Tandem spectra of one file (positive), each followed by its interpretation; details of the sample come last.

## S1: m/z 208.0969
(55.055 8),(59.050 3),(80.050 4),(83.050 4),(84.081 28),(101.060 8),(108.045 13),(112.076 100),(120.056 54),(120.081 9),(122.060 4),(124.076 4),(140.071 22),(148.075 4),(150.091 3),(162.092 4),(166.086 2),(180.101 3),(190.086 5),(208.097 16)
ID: Ion formula C11H14NO3+; adduct and structure open. Elutes at 207 s.
Peak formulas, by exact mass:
  208.097 precursor
  190.086 C11H12NO2+ (loss of H2O)
  162.092 C10H12NO+ (loss of CH2O2)
  140.071 C7H10NO2+ (loss of C4H4O)
  120.081 C8H10N+ (loss of C3H4O3)
  112.076 C6H10NO+ (loss of C5H4O2)
  108.045 C6H6NO+
  101.060 C5H9O2+
  84.081 C5H10N+
  83.050 C5H7O+
  80.050 C5H6N+
  55.055 C4H7+

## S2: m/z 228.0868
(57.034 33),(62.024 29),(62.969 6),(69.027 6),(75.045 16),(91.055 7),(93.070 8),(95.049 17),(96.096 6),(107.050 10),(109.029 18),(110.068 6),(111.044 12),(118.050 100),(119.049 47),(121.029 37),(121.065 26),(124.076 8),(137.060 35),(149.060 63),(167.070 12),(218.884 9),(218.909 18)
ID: Ion C10H14NO5+, likely [M+H]+ of C10H13NO5; structure open. Elutes at 206 s.
Chance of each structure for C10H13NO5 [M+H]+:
  [2-hydroxy-3-(2-hydroxyphenoxy)propyl] carbamate, NC(=O)OCC(O)COc1ccccc1O: 48%
  other: 52%
Peak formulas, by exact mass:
  167.070 C9H11O3+ (loss of CH3NO2)
  149.060 C9H9O2+ (loss of CH5NO3)
  137.060 C8H9O2+ (loss of C2H5NO3)
  124.076 C7H10NO+
  121.065 C8H9O+
  121.029 C7H5O2+
  119.049 C8H7O+
  118.050 C4H8NO3+
  111.044 C6H7O2+
  109.029 C6H5O2+
  107.050 C7H7O+
  95.049 C6H7O+
  93.070 C7H9+
  91.055 C7H7+
  75.045 C3H7O2+
  62.024 CH4NO2+
  57.034 C3H5O+

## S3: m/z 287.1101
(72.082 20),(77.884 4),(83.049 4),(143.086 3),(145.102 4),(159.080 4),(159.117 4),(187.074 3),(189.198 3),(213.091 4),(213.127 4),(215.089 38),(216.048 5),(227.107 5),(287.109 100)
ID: Ion C11H20NaO7+, likely [M+Na]+ of C11H20O7; structure open. Another ion of the same compound would help confirm this. Elutes at 203 s.
Peak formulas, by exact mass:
  287.109 precursor
  215.089 C8H16NaO5+ (loss of C3H4O2)
  145.102 C11H13+
  143.086 C11H11+
  83.049 C5H7O+

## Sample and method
Source given for the study: environmental samples
Mass spectrometer: Q Exactive HF
Preparation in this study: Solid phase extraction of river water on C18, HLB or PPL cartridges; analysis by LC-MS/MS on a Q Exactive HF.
Material: river water dissolved organic matter
Extract: PPL solid phase extraction
Title: Optimization of Solid Phase Extraction for non-targeted LC-MS/MS analysis of river dissolved organic matter
Accession: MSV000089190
